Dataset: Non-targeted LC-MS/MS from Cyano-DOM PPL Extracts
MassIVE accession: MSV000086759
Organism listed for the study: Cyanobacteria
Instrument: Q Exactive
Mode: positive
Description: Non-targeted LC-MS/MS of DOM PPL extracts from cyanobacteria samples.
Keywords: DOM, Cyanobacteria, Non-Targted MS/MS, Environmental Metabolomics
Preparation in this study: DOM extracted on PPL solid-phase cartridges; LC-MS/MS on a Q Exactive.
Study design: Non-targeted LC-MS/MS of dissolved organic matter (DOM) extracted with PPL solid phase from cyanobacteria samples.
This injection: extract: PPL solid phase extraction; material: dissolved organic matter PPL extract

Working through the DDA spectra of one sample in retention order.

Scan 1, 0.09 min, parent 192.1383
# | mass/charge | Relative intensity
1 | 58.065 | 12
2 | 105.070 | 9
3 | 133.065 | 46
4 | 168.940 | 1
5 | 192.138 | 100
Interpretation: Ion formula C12H18NO+; adduct and structure open. Estimated probability 0.91.
Possible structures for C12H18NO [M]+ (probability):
0.30 (4-acetylphenyl)methyl-trimethylazanium, CC(=O)c1ccc(C[N+](C)(C)C)cc1
0.70 none of these
Peaks:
58.065 C3H8N+
105.070 C8H9+
133.065 C9H9O+
192.138 C12H18NO+ precursor

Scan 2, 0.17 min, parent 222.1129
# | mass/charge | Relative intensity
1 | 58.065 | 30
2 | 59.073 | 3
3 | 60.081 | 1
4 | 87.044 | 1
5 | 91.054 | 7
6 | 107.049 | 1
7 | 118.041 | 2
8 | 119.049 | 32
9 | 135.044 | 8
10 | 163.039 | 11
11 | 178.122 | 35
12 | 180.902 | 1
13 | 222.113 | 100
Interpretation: Ion formula C12H16NO3+; adduct and structure open. Estimated probability 1.00.
Possible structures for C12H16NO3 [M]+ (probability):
0.09 C[N+](C)(C)CC(=O)c1ccc(C(=O)O)cc1 (in silico)
0.07 C[N+](C)(C)C(C(=O)O)C(=O)c1ccccc1 (in silico)
0.84 none of these
Peaks:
58.065 C3H8N+
91.054 C7H7+
119.049 C8H7O+
135.044 C8H7O2+
163.039 C9H7O3+
178.122 C11H16NO+
222.113 C12H16NO3+ precursor

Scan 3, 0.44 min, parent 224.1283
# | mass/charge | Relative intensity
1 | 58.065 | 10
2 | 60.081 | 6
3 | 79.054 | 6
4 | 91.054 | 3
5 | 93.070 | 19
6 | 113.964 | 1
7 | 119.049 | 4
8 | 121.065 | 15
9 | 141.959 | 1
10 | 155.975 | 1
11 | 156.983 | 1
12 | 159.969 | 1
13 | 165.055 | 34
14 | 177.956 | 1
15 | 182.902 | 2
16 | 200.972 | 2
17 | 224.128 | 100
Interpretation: Ion formula C12H18NO3+; adduct and structure open. Estimated probability 1.00.
Possible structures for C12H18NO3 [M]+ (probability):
0.10 tyrosine betaine, C[N+](C)(C)C(Cc1ccc(O)cc1)C(=O)O
0.05 C[N+](C)(C)CC(OC(=O)O)c1ccccc1 (in silico)
0.85 none of these
Peaks:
58.065 C3H8N+
60.081 C3H10N+
79.054 C6H7+
91.054 C7H7+
93.070 C7H9+
119.049 C8H7O+
121.065 C8H9O+
165.055 C9H9O3+
224.128 C12H18NO3+ precursor

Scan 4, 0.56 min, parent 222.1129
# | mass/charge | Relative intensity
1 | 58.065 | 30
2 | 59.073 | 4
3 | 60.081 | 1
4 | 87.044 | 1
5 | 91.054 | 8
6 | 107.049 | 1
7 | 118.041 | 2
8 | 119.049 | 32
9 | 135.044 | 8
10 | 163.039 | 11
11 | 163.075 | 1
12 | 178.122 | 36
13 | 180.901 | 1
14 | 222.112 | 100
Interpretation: Ion formula C12H16NO3+; adduct and structure open. Estimated probability 1.00.
Possible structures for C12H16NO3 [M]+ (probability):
0.09 C[N+](C)(C)CC(=O)c1ccc(C(=O)O)cc1 (in silico)
0.07 C[N+](C)(C)C(C(=O)O)C(=O)c1ccccc1 (in silico)
0.84 none of these
Peaks:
58.065 C3H8N+
91.054 C7H7+
119.049 C8H7O+
135.044 C8H7O2+
163.039 C9H7O3+
178.122 C11H16NO+
222.112 C12H16NO3+ precursor

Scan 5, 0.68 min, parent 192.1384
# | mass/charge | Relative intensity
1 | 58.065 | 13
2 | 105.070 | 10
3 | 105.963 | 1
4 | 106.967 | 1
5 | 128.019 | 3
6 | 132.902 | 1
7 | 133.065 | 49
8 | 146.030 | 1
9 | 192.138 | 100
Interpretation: Ion formula C12H18NO+; adduct and structure open. Estimated probability 0.91.
Possible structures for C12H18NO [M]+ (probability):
0.30 (4-acetylphenyl)methyl-trimethylazanium, CC(=O)c1ccc(C[N+](C)(C)C)cc1
0.70 none of these
Peaks:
58.065 C3H8N+
105.070 C8H9+
133.065 C9H9O+
192.138 C12H18NO+ precursor

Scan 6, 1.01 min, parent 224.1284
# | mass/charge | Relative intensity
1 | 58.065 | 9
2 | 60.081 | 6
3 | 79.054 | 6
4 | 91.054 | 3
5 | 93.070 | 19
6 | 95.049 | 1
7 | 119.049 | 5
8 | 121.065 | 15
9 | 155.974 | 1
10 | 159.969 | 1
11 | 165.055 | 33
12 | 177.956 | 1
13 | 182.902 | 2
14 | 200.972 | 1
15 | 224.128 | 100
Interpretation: Ion formula C12H18NO3+; adduct and structure open. Estimated probability 1.00.
Possible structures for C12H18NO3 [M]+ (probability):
0.10 tyrosine betaine, C[N+](C)(C)C(Cc1ccc(O)cc1)C(=O)O
0.05 C[N+](C)(C)CC(OC(=O)O)c1ccccc1 (in silico)
0.85 none of these
Peaks:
58.065 C3H8N+
60.081 C3H10N+
79.054 C6H7+
91.054 C7H7+
93.070 C7H9+
119.049 C8H7O+
121.065 C8H9O+
165.055 C9H9O3+
224.128 C12H18NO3+ precursor

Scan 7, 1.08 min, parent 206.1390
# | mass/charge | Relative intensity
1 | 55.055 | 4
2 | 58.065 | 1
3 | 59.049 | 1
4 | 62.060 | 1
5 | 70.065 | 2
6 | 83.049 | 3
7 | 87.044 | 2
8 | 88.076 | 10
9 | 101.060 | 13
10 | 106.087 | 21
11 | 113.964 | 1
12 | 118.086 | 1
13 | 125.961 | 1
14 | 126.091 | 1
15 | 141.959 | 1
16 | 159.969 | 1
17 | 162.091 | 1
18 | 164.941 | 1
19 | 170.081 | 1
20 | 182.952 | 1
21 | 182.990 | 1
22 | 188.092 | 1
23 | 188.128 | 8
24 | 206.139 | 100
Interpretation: Ion C9H20NO4+, likely [M+H]+ of C9H19NO4; structure open. Estimated probability 0.90.
Possible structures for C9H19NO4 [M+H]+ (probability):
0.18 4-[bis(2-hydroxyethyl)amino]pentanoic acid, CC(CCC(=O)O)N(CCO)CCO
0.09 5-[bis(2-hydroxyethyl)amino]pentanoic acid, O=C(O)CCCCN(CCO)CCO
0.73 none of these
Peaks:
55.055 C4H7+
59.049 C3H7O+
70.065 C4H8N+
83.049 C5H7O+
87.044 C4H7O2+
88.076 C4H10NO+
101.060 C5H9O2+
106.087 C4H12NO2+
188.128 C9H18NO3+
206.139 C9H20NO4+ precursor

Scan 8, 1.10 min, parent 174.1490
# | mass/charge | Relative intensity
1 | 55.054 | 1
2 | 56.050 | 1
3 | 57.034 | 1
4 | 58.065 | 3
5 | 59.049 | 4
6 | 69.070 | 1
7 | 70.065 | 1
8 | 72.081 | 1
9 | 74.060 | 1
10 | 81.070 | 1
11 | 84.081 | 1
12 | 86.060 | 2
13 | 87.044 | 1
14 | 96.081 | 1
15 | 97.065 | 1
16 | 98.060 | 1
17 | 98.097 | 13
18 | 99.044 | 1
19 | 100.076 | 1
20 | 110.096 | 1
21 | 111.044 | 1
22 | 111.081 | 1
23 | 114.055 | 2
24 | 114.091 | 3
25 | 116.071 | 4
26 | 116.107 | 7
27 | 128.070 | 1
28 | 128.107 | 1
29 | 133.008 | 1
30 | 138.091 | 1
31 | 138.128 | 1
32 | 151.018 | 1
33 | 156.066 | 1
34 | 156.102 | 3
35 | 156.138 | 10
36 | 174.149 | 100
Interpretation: Ion formula C9H20NO2+; adduct and structure open. Estimated probability 1.00.
Peaks:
55.054 C4H7+
56.050 C3H6N+
57.034 C3H5O+
58.065 C3H8N+
59.049 C3H7O+
69.070 C5H9+
70.065 C4H8N+
72.081 C4H10N+
74.060 C3H8NO+
81.070 C6H9+
84.081 C5H10N+
86.060 C4H8NO+
87.044 C4H7O2+
96.081 C6H10N+
97.065 C6H9O+
98.097 C6H12N+
100.076 C5H10NO+
110.096 C7H12N+
111.081 C7H11O+
114.091 C6H12NO+
116.071 C5H10NO2+
116.107 C6H14NO+
128.107 C7H14NO+
138.128 C9H16N+
156.138 C9H18NO+
174.149 C9H20NO2+ precursor

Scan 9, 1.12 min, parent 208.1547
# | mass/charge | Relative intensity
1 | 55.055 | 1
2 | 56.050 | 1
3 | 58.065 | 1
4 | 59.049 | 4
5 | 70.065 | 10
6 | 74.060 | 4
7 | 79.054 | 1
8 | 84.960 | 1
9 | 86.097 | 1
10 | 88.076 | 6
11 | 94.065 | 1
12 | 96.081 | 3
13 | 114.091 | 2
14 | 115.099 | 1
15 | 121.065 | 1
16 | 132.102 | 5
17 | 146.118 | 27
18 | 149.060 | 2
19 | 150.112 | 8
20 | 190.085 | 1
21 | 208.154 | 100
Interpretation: Ion formula C9H22NO4+; adduct and structure open. Estimated probability 1.00.
Possible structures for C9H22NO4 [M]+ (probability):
0.19 tris(2-hydroxyethyl)-(2-hydroxypropyl)azanium, CC(O)C[N+](CCO)(CCO)CCO
0.81 none of these
Peaks:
58.065 C3H8N+
59.049 C3H7O+
70.065 C4H8N+
74.060 C3H8NO+
88.076 C4H10NO+
96.081 C6H10N+
114.091 C6H12NO+
132.102 C6H14NO2+
146.118 C7H16NO2+
150.112 C6H16NO3+
208.154 C9H22NO4+ precursor

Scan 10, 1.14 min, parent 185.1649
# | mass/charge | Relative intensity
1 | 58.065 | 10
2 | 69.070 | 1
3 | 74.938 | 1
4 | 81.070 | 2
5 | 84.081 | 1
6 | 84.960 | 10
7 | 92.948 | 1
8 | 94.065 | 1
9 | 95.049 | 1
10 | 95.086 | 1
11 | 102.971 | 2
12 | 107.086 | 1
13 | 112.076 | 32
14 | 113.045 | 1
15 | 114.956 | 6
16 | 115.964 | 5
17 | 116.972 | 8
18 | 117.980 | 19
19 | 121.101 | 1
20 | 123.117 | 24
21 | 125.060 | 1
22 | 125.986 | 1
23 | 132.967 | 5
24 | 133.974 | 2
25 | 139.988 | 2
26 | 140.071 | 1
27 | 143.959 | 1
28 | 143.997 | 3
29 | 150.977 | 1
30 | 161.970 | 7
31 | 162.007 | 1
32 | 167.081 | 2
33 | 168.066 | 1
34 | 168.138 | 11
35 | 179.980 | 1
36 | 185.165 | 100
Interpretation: Ion formula C10H21N2O+; adduct and structure open. Estimated probability 0.96.
Peaks:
58.065 C3H8N+
81.070 C6H9+
112.076 C6H10NO+
123.117 C9H15+
168.138 C10H18NO+
185.165 C10H21N2O+ precursor

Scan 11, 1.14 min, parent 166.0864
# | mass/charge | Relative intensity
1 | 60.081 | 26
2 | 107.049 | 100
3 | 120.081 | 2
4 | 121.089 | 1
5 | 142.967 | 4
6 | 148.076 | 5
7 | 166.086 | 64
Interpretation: Ion formula C9H12NO2+; adduct and structure open. Estimated probability 1.00.
Peaks:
107.049 C7H7O+
148.076 C9H10NO+
166.086 C9H12NO2+ precursor

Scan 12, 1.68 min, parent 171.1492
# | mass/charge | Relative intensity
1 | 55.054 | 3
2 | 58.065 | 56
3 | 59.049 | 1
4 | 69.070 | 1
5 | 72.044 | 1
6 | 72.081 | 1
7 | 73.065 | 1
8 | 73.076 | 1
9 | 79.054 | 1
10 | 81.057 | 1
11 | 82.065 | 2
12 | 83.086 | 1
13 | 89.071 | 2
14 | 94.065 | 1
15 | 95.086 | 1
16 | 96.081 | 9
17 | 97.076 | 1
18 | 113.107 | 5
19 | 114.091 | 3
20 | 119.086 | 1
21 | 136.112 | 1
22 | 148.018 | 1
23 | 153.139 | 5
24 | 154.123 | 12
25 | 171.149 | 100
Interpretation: Ion C9H19N2O+, likely [M+H]+ of C9H18N2O; structure open. Estimated probability 0.98.
Possible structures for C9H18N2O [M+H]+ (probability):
0.38 CC1(C)CC(=NO)CC(C)(C)N1
0.62 none of these
Peaks:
55.054 C4H7+
58.065 C3H8N+
89.071 C3H9N2O+
96.081 C6H10N+
113.107 C6H13N2+
114.091 C6H12NO+
153.139 C9H17N2+
154.123 C9H16NO+
171.149 C9H19N2O+ precursor

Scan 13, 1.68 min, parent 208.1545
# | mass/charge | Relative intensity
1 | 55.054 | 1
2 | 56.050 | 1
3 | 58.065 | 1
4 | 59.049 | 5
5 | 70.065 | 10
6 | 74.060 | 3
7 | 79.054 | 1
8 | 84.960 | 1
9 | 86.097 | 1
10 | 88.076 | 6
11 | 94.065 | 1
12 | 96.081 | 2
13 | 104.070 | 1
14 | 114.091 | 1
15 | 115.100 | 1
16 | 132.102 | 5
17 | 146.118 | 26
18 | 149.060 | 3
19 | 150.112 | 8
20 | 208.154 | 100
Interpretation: Ion formula C9H22NO4+; adduct and structure open. Estimated probability 1.00.
Possible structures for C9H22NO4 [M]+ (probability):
0.19 tris(2-hydroxyethyl)-(2-hydroxypropyl)azanium, CC(O)C[N+](CCO)(CCO)CCO
0.81 none of these
Peaks:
56.050 C3H6N+
58.065 C3H8N+
59.049 C3H7O+
70.065 C4H8N+
74.060 C3H8NO+
88.076 C4H10NO+
96.081 C6H10N+
114.091 C6H12NO+
132.102 C6H14NO2+
146.118 C7H16NO2+
150.112 C6H16NO3+
208.154 C9H22NO4+ precursor

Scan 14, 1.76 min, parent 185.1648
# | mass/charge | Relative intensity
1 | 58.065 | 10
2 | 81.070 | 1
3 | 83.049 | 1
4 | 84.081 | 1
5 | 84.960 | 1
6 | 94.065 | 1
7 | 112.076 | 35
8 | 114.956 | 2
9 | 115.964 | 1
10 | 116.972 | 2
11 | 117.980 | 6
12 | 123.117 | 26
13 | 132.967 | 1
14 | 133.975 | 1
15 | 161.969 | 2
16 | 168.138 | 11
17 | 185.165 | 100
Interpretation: Ion formula C10H21N2O+; adduct and structure open. Estimated probability 1.00.
Peaks:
58.065 C3H8N+
112.076 C6H10NO+
123.117 C9H15+
168.138 C10H18NO+
185.165 C10H21N2O+ precursor

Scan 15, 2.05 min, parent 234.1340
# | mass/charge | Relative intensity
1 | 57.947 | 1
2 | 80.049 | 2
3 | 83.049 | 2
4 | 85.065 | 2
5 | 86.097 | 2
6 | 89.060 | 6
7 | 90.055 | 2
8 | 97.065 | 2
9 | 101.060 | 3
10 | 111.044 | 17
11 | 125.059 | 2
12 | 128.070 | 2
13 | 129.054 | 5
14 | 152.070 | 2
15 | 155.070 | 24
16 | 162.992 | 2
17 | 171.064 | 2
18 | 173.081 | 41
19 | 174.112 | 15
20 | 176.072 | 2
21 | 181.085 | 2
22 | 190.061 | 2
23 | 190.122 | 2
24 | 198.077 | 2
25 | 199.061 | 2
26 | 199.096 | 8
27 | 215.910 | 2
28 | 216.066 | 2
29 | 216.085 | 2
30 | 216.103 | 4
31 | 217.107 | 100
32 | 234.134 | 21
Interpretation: Ion formula C10H20NO5+; adduct and structure open. Estimated probability 1.00.
Peaks:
89.060 C4H9O2+
111.044 C6H7O2+
129.054 C6H9O3+
155.070 C8H11O3+
173.081 C8H13O4+
174.112 C8H16NO3+
199.096 C10H15O4+
217.107 C10H17O5+
234.134 C10H20NO5+ precursor

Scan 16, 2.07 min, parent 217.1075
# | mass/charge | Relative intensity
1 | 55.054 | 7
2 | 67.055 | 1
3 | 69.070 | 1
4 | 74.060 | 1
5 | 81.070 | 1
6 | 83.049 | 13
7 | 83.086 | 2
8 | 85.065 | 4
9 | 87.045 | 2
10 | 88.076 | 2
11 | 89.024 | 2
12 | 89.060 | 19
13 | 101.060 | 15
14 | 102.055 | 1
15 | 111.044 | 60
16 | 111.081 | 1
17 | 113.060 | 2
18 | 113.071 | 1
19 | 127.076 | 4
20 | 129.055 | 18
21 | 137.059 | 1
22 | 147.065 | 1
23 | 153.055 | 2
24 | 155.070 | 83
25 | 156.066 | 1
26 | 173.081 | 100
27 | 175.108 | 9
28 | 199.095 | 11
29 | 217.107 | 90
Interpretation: Ion formula C10H17O5+; adduct and structure open. Estimated probability 0.95.
Peaks:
55.054 C4H7+
83.049 C5H7O+
89.060 C4H9O2+
101.060 C5H9O2+
111.044 C6H7O2+
127.076 C7H11O2+
129.055 C6H9O3+
155.070 C8H11O3+
173.081 C8H13O4+
199.095 C10H15O4+
217.107 C10H17O5+ precursor

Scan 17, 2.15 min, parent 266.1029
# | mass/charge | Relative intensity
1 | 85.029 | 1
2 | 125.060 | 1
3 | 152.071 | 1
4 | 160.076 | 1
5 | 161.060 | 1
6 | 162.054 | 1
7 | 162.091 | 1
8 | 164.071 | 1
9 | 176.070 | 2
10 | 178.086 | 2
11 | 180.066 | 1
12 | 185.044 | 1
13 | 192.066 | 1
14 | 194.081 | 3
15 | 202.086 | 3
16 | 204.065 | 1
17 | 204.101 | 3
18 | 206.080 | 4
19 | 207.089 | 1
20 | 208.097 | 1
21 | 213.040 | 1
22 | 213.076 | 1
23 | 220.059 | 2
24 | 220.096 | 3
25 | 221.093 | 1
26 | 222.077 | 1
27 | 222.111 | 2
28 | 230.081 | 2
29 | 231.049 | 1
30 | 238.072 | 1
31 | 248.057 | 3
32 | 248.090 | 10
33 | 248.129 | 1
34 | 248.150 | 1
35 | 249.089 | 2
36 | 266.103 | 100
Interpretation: Ion C13H16NO5+, likely [M+H]+ of C13H15NO5; structure open. Estimated probability 0.83.
Possible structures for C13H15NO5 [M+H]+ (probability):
0.08 CC12C=CC3(O1)C(C(=O)N1CCCOC13)C2C(=O)O
0.05 CCC1(O)c2cc3n(c(=O)c2COC1O)CCC3=O
0.87 none of these
Peaks:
85.029 C4H5O2+
125.060 C7H9O2+
152.071 C8H10NO2+
160.076 C10H10NO+
161.060 C10H9O2+
162.054 C9H8NO2+
162.091 C10H12NO+
164.071 C9H10NO2+
176.070 C10H10NO2+
178.086 C10H12NO2+
180.066 C9H10NO3+
185.044 C8H9O5+
192.066 C10H10NO3+
194.081 C10H12NO3+
202.086 C12H12NO2+
204.065 C11H10NO3+
204.101 C12H14NO2+
206.080 C11H12NO3+
207.089 C11H13NO3+•
208.097 C11H14NO3+
213.076 C10H13O5+
220.059 C11H10NO4+
220.096 C12H14NO3+
222.077 C11H12NO4+
222.111 C12H16NO3+
230.081 C13H12NO3+
238.072 C11H12NO5+
248.090 C13H14NO4+
266.103 C13H16NO5+ precursor

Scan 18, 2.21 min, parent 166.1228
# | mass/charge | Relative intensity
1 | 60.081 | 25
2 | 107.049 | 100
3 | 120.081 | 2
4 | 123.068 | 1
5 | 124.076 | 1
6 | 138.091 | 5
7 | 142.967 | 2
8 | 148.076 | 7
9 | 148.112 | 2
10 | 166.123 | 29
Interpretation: Ion formula C10H16NO+; adduct and structure open. Estimated probability 1.00.
Peaks:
60.081 C3H10N+
107.049 C7H7O+
138.091 C8H12NO+
166.123 C10H16NO+ precursor
